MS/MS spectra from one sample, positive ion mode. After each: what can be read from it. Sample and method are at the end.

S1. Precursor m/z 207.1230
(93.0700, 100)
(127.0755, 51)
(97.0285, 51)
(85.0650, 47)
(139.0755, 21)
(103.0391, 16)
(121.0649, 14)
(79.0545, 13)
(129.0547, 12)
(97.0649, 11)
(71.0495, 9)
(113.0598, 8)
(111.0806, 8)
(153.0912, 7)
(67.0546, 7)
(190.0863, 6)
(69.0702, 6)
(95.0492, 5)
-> The ion is C9H19O5+. RT 0.7 min.
Peak assignments: 153.0912 = C9H13O2+; 139.0755 = C8H11O2+; 129.0547 = C6H9O3+; 127.0755 = C7H11O2+; 121.0649 = C8H9O+; 113.0598 = C6H9O2+; 111.0806 = C7H11O+; 103.0391 = C4H7O3+; 97.0649 = C6H9O+; 97.0285 = C5H5O2+; 95.0492 = C6H7O+; 93.0700 = C7H9+; 85.0650 = C5H9O+; 79.0545 = C6H7+; 71.0495 = C4H7O+; 69.0702 = C5H9+; 67.0546 = C5H7+

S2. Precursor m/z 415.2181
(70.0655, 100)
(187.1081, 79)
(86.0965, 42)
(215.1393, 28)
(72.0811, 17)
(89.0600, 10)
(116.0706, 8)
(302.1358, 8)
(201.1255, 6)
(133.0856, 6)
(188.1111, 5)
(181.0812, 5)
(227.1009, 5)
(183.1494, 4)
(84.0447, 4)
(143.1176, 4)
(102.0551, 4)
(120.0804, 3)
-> Likely formula C18H30N4O7 ([M+H]+, ion C18H31N4O7+). RT 0.8 min.
Peak assignments: 302.1358 = C12H20N3O6+; 215.1393 = C10H19N2O3+; 187.1081 = C8H15N2O3+; 183.1494 = C10H19N2O+; 181.0812 = C5H13N2O5+; 143.1176 = C7H15N2O+; 116.0706 = C5H10NO2+; 102.0551 = C4H8NO2+; 89.0600 = C4H9O2+; 86.0965 = C5H12N+; 84.0447 = C4H6NO+; 72.0811 = C4H10N+; 70.0655 = C4H8N+

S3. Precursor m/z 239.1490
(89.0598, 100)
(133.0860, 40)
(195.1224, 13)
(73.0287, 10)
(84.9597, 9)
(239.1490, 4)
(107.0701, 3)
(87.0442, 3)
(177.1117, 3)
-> The ion is C10H23O6+. Likely class: Organooxygen compounds. May be an in-source fragment. RT 0.2 min.
Peak assignments: 239.1490 = precursor; 195.1224 = C8H19O5+; 89.0598 = C4H9O2+; 73.0287 = C3H5O2+

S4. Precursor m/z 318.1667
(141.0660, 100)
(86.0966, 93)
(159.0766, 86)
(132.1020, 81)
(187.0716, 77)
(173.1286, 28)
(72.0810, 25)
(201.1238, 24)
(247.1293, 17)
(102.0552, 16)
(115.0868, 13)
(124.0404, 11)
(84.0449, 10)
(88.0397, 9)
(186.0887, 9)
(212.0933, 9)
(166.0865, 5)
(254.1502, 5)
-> Likely formula C13H23N3O6 ([M+H]+, ion C13H24N3O6+). RT 0.8 min.
Peak assignments: 254.1502 = C12H20N3O3+; 247.1293 = C10H19N2O5+; 201.1238 = C9H17N2O3+; 187.0716 = C7H11N2O4+; 173.1286 = C8H17N2O2+; 166.0865 = C9H12NO2+; 159.0766 = C6H11N2O3+; 141.0660 = C6H9N2O2+; 132.1020 = C6H14NO2+; 124.0404 = C6H6NO2+; 115.0868 = C5H11N2O+; 102.0552 = C4H8NO2+; 88.0397 = C3H6NO2+; 86.0966 = C5H12N+; 84.0449 = C4H6NO+; 72.0810 = C4H10N+

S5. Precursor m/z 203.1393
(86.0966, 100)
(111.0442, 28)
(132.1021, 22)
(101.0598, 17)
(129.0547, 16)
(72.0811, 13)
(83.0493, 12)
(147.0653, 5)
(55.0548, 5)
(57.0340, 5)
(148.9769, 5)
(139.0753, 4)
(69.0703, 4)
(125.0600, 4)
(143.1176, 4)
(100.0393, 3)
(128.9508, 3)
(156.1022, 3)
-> Likely formula C9H18N2O3 ([M+H]+, ion C9H19N2O3+). Likely class: Carboxylic acids and derivatives. RT 0.7 min.
Peak assignments: 139.0753 = C8H11O2+; 132.1021 = C6H14NO2+; 129.0547 = C6H9O3+; 111.0442 = C6H7O2+; 101.0598 = C5H9O2+; 86.0966 = C5H12N+; 83.0493 = C5H7O+; 72.0811 = C4H10N+; 69.0703 = C5H9+; 57.0340 = C3H5O+; 55.0548 = C4H7+

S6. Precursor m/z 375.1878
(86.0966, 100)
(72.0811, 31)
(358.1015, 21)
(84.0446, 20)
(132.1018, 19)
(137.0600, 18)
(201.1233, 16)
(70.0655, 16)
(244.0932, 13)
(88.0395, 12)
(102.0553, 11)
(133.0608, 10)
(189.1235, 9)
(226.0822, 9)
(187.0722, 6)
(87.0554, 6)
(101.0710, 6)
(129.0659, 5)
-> Likely formula C15H26N4O7 ([M+H]+, ion C15H27N4O7+). RT 0.7 min.
Peak assignments: 244.0932 = C9H14N3O5+; 226.0822 = C9H12N3O4+; 201.1233 = C9H17N2O3+; 189.1235 = C8H17N2O3+; 187.0722 = C7H11N2O4+; 137.0600 = C8H9O2+; 133.0608 = C4H9N2O3+; 132.1018 = C6H14NO2+; 129.0659 = C5H9N2O2+; 102.0553 = C4H8NO2+; 101.0710 = C4H9N2O+; 88.0395 = C3H6NO2+; 87.0554 = C3H7N2O+; 86.0966 = C5H12N+; 84.0446 = C4H6NO+; 72.0811 = C4H10N+; 70.0655 = C4H8N+

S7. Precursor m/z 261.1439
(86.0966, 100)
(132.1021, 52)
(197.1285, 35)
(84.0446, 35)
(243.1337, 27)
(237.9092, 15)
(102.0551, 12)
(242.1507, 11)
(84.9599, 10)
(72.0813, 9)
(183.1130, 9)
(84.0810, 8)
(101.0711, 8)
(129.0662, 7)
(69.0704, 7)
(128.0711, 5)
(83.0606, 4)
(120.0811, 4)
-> Likely formula C11H20N2O5 ([M+H]+, ion C11H21N2O5+). RT 0.8 min.
Candidates for C11H20N2O5 [M+H]+, with the chance of each: Glu-Leu, CC(C)CC(NC(=O)C(N)CCC(=O)O)C(=O)O 0.19; glutamylisoleucine, CCC(C)C(NC(=O)C(N)CCC(=O)O)C(=O)O 0.10; none of these 0.71
Peak assignments: 243.1337 = C11H19N2O4+; 197.1285 = C10H17N2O2+; 183.1130 = C9H15N2O2+; 132.1021 = C6H14NO2+; 129.0662 = C5H9N2O2+; 128.0711 = C6H10NO2+; 102.0551 = C4H8NO2+; 101.0711 = C4H9N2O+; 86.0966 = C5H12N+; 84.0810 = C5H10N+; 84.0446 = C4H6NO+; 72.0813 = C4H10N+; 69.0704 = C5H9+

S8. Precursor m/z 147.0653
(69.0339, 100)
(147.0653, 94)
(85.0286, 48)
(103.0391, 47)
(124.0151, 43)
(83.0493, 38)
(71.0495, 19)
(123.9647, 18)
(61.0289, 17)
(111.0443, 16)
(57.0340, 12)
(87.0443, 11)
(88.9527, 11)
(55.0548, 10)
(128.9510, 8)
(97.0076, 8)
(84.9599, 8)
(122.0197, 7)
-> The ion is C6H11O4+. RT 0.1 min.
Peak assignments: 147.0653 = precursor; 111.0443 = C6H7O2+; 103.0391 = C4H7O3+; 87.0443 = C4H7O2+; 85.0286 = C4H5O2+; 83.0493 = C5H7O+; 71.0495 = C4H7O+; 69.0339 = C4H5O+; 61.0289 = C2H5O2+; 57.0340 = C3H5O+; 55.0548 = C4H7+

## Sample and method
Source given for the study: environmental samples
Mass spectrometer: Q Exactive
Preparation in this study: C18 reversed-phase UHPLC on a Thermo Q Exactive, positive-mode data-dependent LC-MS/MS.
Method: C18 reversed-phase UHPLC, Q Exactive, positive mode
Project: EMP 500 Metabolomics
